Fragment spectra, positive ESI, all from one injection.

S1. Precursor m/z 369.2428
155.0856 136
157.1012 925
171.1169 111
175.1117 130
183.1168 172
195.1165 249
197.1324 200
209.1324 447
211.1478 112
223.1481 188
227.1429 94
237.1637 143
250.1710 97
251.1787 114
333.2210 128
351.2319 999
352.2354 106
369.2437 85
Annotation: Level 3: related to the [M+H-H2O]+ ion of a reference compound, CC(C=CC(=O)O)C1CCC2C3C(O)CC4CC(O)CCC4(C)C3CCC12C, with -H4 (-4.0313 Da). Ion formula C24H33O3+. The formula is firmer than the structure. Retention 234 s.

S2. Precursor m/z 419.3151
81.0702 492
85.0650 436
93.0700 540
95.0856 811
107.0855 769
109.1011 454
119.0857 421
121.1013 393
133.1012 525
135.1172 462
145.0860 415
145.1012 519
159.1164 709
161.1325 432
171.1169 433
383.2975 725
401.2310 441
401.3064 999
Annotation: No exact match. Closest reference: cholic acid, CC(CCC(=O)O)C1CCC2C3C(O)CC4CC(O)CCC4(C)C3CC(O)C12C ([M+H-H2O]+ 391.2843), shifted by +28.0313 (+C2H4). That gives C26H43O4+. Treat the relationship as a lead only. Retention 236 s.

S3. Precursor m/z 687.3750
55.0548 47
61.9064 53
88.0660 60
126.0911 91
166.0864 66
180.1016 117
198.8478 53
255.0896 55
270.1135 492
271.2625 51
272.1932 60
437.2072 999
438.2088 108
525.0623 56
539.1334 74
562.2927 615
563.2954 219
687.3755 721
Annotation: Unassigned. Retention 238 s.

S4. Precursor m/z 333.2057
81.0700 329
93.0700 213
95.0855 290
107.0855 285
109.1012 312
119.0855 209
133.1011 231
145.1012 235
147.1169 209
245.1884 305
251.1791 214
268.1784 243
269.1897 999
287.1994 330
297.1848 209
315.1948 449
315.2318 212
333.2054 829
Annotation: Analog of Burrodin (C=C1C(=O)OC2CC(C)C3C(O)CC(=O)C3(C)CC12); mass difference +68.0626, +C5H8. Formula C20H28O4, [M+H]+. The scaffold is a hypothesis. Retention 240 s.

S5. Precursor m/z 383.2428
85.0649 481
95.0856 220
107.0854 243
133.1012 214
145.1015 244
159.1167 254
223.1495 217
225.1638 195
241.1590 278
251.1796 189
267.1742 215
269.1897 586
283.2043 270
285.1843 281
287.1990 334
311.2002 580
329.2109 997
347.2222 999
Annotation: Ion C21H35O6+, likely [M+H]+ of C21H34O6; structure open. Class: Steroids and steroid derivatives. Retention 243 s.

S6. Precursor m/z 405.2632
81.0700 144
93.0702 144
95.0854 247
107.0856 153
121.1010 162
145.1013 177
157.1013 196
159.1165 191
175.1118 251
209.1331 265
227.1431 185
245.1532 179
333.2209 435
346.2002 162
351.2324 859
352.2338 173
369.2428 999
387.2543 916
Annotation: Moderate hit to 3a-7,12-diketo-cholanic-acid, CC(CCC(=O)O)C1CCC2C3C(=O)CC4CC(O)CCC4(C)C3CC(=O)C12C; C24H36O5 as [M+H]+. The formula is firmer than the structure. Class: Lipids and lipid-like molecules > Steroids and steroid derivatives. Retention 243 s.

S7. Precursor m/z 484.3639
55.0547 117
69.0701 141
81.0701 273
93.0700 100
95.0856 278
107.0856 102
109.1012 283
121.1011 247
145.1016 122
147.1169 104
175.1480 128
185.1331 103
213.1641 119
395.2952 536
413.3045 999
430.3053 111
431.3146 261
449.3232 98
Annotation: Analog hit: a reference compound | CCC1C(O)C2C(CC(O)C3(C)C(C(C)CC(C)C(=O)O)CCC23)C2(C)CCC(O)CC12 | [M+NH4]+ | delta +15.9949 | +O. That gives C27H46O6 ([M+NH4]+). Treat the relationship as a lead only. Retention 254 s.

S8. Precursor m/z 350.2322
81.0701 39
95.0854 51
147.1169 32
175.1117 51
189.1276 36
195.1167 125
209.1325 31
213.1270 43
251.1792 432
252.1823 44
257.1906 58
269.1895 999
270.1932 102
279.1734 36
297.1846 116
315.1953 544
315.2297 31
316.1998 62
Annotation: Ion C20H32NO4+, likely [M+NH4]+ of C20H28O4; structure open. Retention 263 s.

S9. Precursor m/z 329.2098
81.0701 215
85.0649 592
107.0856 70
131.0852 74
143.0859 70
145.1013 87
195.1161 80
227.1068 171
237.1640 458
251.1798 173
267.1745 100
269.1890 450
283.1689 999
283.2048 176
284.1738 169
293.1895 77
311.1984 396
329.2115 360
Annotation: Composition C21H29O3+; not identified further. Retention 263 s.

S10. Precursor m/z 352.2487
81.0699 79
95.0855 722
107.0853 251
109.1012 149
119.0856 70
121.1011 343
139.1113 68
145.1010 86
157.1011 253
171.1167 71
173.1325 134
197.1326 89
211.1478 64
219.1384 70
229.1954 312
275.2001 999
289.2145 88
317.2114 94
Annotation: Ion C20H34NO4+, likely [M+NH4]+ of C20H30O4; structure open. Retention 267 s.

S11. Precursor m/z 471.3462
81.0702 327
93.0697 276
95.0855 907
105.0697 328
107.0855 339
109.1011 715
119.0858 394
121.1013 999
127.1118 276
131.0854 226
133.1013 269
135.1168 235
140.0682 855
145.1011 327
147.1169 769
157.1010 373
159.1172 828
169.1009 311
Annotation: Composition C30H47O4+; not identified further. Retention 268 s.

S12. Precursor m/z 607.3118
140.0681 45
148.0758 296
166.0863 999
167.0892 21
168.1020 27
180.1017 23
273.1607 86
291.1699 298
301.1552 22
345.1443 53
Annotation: Ion C33H43N4O7+, likely [M+H]+ of C33H42N4O7; structure open. Class: Tetrapyrroles and derivatives. Retention 269 s.

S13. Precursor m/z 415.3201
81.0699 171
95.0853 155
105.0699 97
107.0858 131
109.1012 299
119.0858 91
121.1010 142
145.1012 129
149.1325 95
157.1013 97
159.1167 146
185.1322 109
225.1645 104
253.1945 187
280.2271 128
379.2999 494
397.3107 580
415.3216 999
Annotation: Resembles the [M+H-2H2O]+ spectrum of 5beta-Bufol (CC(CCCC(C)(O)CO)C1CCC2C3C(O)CC4CC(O)CCC4(C)C3CC(O)C12C, m/z 417.3363); the precursor differs by -H2. Ion formula C27H43O3+. The formula is firmer than the structure. Retention 271 s.

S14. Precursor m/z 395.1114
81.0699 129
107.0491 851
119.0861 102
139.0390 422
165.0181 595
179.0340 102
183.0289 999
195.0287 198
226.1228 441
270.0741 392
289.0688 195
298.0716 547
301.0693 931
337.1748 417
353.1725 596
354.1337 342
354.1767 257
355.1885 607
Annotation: Ion C22H19O7+, likely [M+H]+ of C22H18O7; structure open. Retention 275 s.

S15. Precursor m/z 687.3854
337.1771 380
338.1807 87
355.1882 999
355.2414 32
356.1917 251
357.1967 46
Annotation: Composition C40H56NaO8+; not identified further. Retention 276 s.

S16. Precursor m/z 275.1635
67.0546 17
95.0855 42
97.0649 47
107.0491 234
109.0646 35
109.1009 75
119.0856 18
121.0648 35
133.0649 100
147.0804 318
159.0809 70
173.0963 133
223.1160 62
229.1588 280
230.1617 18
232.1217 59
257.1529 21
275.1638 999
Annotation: Composition C17H23O3+; not identified further. Class: Prenol lipids. Retention 277 s.

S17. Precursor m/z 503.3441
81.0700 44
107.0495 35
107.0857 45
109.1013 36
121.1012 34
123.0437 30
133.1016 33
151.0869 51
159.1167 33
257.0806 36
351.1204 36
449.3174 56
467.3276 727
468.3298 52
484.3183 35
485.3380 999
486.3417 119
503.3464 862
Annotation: No annotation. Retention 277 s.

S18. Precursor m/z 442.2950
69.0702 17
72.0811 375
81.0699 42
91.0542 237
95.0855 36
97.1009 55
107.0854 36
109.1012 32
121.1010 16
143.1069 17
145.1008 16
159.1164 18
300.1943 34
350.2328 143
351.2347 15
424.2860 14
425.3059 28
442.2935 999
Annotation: Tentative composition C27H40NO4+. Retention 278 s.
Ranked candidates for C27H40NO4 [M]+: CC(C)(CC(C)(C)c1ccc(OCCOCC[N+](C)(C)Cc2ccccc2)cc1)C(=O)O (in silico): 0.12; none of these: 0.88

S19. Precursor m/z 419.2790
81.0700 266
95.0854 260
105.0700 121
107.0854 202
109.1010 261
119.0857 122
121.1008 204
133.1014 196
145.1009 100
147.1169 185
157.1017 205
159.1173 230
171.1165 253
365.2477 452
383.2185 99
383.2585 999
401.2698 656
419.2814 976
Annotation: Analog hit: cholic acid | CC(CCC(=O)O)C1CCC2C3C(O)CC4CC(O)CCC4(C)C3CC(O)C12C | [M+H-H2O]+ | delta +27.9949 | +CO. That gives C25H39O5+. Treat the relationship as a lead only. Retention 279 s.

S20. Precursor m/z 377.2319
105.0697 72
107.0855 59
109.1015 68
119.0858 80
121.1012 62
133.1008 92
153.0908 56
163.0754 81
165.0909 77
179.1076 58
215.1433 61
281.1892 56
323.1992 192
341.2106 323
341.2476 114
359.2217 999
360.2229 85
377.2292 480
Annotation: Tentative composition C22H33O5+. Retention 280 s.

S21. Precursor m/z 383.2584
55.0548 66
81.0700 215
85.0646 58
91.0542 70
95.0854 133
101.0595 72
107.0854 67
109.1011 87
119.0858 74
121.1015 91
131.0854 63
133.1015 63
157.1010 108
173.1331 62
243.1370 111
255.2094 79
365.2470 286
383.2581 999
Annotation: Composition C25H35O3+; not identified further. Retention 280 s.

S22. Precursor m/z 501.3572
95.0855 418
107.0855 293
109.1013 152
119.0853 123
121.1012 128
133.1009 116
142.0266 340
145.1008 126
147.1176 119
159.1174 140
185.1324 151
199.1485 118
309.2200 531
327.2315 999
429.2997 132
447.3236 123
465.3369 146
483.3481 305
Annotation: Composition C31H49O5+; not identified further. Retention 285 s.

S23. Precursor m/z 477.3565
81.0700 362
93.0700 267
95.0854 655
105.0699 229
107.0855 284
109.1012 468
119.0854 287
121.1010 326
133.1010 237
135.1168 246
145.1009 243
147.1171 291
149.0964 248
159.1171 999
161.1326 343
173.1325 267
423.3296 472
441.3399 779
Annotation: Composition C29H49O5+; not identified further. Another ion of the same compound would help confirm this. Retention 287 s.

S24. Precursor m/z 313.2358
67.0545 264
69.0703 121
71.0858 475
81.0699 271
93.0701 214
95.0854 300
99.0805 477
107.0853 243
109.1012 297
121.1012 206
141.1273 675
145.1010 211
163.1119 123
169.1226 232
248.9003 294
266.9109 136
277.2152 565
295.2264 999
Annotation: Tentative composition C18H33O4+. Retention 288 s.
Ranked candidates for C18H32O4 [M+H]+: CCCCCC(=O)CCCC(=O)CCCCCCCC(=O)O (in silico): 0.09; none of these: 0.91

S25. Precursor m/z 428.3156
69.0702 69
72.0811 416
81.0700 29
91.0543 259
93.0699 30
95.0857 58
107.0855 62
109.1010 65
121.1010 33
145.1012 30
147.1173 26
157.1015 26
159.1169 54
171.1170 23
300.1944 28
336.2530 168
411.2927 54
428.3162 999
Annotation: Composition C27H42NO3+; not identified further. Retention 288 s.

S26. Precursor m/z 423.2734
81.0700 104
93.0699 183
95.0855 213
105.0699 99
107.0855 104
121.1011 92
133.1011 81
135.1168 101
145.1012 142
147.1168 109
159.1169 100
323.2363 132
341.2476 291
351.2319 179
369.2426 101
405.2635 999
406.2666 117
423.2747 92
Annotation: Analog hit: 12-Ketolithocholic acid | CC(CCC(=O)O)C1CCC2C3CCC4CC(O)CCC4(C)C3CC(=O)C12C | [M+H]+ | delta +31.9898 | +O2. Formula C24H38O6, [M+H]+. The scaffold is a hypothesis. Retention 291 s.

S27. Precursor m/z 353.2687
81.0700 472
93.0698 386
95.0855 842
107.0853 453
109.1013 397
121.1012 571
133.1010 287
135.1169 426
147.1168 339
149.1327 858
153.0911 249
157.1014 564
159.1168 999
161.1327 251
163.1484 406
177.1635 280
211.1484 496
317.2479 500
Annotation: Ion C21H37O4+, likely [M+H]+ of C21H36O4; structure open. Retention 294 s.

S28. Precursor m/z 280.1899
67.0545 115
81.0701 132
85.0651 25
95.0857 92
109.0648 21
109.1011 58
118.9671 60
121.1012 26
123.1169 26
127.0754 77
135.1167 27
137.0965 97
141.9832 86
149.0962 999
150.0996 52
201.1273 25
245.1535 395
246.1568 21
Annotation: Ion C16H26NO3+, likely [M+NH4]+ of C16H22O3; structure open. Retention 295 s.
Ranked candidates for C16H22O3 [M+NH4]+: CC(=CCc1c(O)cc(C)c(C)c1C)CCC(=O)O: 0.09; Cc1cc(C)c2c(c1C)OC(C)(CCC(=O)O)CC2 (in silico): 0.07; none of these: 0.84

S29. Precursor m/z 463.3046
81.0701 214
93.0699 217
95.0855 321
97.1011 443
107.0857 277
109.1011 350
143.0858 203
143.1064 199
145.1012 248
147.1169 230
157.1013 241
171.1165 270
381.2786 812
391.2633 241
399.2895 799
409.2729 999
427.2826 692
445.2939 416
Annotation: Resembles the [M+H]+ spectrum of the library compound (CC(CCC(=O)O)C1CCC2C3C(=O)C(O)C4CC(O)CCC4(C)C3CCC12C, m/z 407.2792); the precursor differs by +C3H4O. That gives C27H42O6 ([M+H]+). The scaffold is a hypothesis. Retention 297 s.

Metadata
Organism or sample type: Rattus norvegicus
Instrument: maXis
Sample: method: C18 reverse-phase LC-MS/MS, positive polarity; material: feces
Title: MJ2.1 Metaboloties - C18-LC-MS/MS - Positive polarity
